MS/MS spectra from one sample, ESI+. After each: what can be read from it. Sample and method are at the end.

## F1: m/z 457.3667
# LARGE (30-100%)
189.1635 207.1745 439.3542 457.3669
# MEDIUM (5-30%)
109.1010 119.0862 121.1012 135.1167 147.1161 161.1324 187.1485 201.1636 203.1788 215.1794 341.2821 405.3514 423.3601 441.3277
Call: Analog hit: Protopanaxatriol | CC(C)=CCCC(C)(O)C1CCC2(C)C1C(O)CC1C3(C)CCC(O)C(C)(C)C3C(O)CC12C | [M+H-H2O]+ | delta -2.0157 | -H2. Ion formula C30H49O3+. The scaffold is a hypothesis. RT = 468 s.
Fragment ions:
109.1010 C8H13+
119.0862 C9H11+
187.1485 C14H19+
189.1635 C14H21+
201.1636 C15H21+
203.1788 C15H23+
207.1745 C14H23O+
215.1794 C16H23+
439.3542 C30H47O2+ (H2O lost)
457.3669 C30H49O3+ (precursor)

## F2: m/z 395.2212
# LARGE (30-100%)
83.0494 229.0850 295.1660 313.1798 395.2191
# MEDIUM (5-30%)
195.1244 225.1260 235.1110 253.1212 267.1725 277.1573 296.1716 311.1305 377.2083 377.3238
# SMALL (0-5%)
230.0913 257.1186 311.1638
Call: Composition C25H31O4+; not identified further. Confidence 1.00. RT = 526 s.
Fragment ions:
83.0494 C5H7O+
225.1260 C16H17O+
229.0850 C14H13O3+
235.1110 C17H15O+
253.1212 C17H17O2+
257.1186 C16H17O3+
267.1725 C19H23O+
277.1573 C20H21O+
295.1660 C20H23O2+
311.1305 C19H19O4+ (C6H12 lost)
311.1638 C20H23O3+ (C5H8O lost)
313.1798 C20H25O3+ (C5H6O lost)
377.2083 C25H29O3+ (H2O lost)
395.2191 C25H31O4+ (precursor)

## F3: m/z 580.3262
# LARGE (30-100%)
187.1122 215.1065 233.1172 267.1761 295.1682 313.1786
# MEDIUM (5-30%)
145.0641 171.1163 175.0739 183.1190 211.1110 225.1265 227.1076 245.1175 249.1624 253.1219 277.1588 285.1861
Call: Ion C34H46NO7+, likely [M+NH4]+ of C34H42O7; structure open. Confidence 0.96. RT = 532 s.
Fragment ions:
145.0641 C10H9O+
171.1163 C13H15+
175.0739 C11H11O2+
187.1122 C13H15O+
211.1110 C15H15O+
215.1065 C14H15O2+
225.1265 C16H17O+
227.1076 C15H15O2+
233.1172 C14H17O3+
245.1175 C15H17O3+
249.1624 C19H21+
253.1219 C17H17O2+
267.1761 C19H23O+
277.1588 C20H21O+
285.1861 C19H25O2+
295.1682 C20H23O2+
313.1786 C20H25O3+

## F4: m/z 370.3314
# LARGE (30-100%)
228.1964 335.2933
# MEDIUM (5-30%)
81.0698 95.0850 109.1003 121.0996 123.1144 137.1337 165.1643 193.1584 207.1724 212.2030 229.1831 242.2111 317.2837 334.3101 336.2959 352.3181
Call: Ion C22H44NO3+, likely [M+H]+ of C22H43NO3; structure open. Confidence 0.84. RT = 562 s.
Fragment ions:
81.0698 C6H9+
95.0850 C7H11+
109.1003 C8H13+
137.1337 C10H17+
165.1643 C12H21+
193.1584 C13H21O+
228.1964 C13H26NO2+
242.2111 C14H28NO2+
317.2837 C22H37O+ (2 H2O + NH3 lost)
334.3101 C22H40NO+ (2 H2O lost)
335.2933 C22H39O2+ (H2O + NH3 lost)
352.3181 C22H42NO2+ (H2O lost)

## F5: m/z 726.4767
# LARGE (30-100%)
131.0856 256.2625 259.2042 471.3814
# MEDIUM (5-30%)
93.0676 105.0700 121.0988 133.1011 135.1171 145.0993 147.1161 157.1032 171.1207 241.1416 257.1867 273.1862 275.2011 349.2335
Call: Composition C39H68NO11+; not identified further. Confidence 0.97. RT = 591 s.
Fragment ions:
105.0700 C8H9+
131.0856 C10H11+
145.0993 C11H13+
241.1416 C13H21O4+
256.2625 C16H34NO+
257.1867 C18H25O+
259.2042 C18H27O+
273.1862 C18H25O2+
275.2011 C18H27O2+
349.2335 C21H33O4+
471.3814 C31H51O3+

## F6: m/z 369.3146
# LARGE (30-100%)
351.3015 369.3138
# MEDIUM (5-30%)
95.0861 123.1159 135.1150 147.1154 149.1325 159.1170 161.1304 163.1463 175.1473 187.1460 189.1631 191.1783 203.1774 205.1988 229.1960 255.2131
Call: Best ion formula, uncertain: C26H41O+. Confidence 0.84. RT = 618 s.
Fragment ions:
95.0861 C7H11+
187.1460 C14H19+
189.1631 C14H21+
191.1783 C14H23+
203.1774 C15H23+
229.1960 C17H25+
255.2131 C19H27+
351.3015 C26H39+ (H2O lost)
369.3138 C26H41O+ (precursor)

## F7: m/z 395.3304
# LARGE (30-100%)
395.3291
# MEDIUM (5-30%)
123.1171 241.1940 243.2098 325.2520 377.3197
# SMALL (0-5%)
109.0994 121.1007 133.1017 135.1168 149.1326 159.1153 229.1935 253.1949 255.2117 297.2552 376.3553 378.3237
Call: Best ion formula, uncertain: C28H43O+. Confidence 0.64. RT = 650 s.
Fragment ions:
109.0994 C8H13+
229.1935 C17H25+
241.1940 C18H25+
243.2098 C18H27+
253.1949 C19H25+
255.2117 C19H27+
297.2552 C22H33+ (C6H10O lost)
325.2520 C23H33O+ (C5H10 lost)
377.3197 C28H41+ (H2O lost)
395.3291 C28H43O+ (precursor)

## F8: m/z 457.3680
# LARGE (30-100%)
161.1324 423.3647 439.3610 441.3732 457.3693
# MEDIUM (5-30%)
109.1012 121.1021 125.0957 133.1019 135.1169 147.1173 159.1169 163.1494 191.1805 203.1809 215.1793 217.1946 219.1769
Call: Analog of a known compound (CC(=O)OC(C)(C)C1CCC(C)(C2CCC3(C)C2CCC2C4(C)CCC(=O)C(C)(C)C4CCC23C)O1); mass difference -44.0262, -C2H4O. Likely C30H48O3, observed as [M+H]+. The scaffold is a hypothesis. RT = 780 s.
Fragment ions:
109.1012 C8H13+
125.0957 C8H13O+
203.1809 C15H23+
215.1793 C16H23+
217.1946 C16H25+
439.3610 C30H47O2+ (H2O lost)
457.3693 C30H49O3+ (precursor)

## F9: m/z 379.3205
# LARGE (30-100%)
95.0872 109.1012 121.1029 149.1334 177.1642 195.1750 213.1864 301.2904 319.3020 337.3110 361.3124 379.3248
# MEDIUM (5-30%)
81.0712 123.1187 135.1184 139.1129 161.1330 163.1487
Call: Composition C24H43O3+; not identified further. Confidence 0.96. RT = 794 s.
Fragment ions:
81.0712 C6H9+
95.0872 C7H11+
109.1012 C8H13+
139.1129 C9H15O+
177.1642 C13H21+
195.1750 C13H23O+
213.1864 C13H25O2+
301.2904 C22H37+ (C2H6O3 lost)
319.3020 C22H39O+ (C2H4O2 lost)
337.3110 C22H41O2+ (C2H2O lost)
361.3124 C24H41O2+ (H2O lost)

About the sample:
Source given for the study: eudicotyledons
Acquired on: Maxis II q-TOF
Preparation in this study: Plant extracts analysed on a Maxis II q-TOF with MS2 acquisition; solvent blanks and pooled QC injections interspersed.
Title: Various plant parts
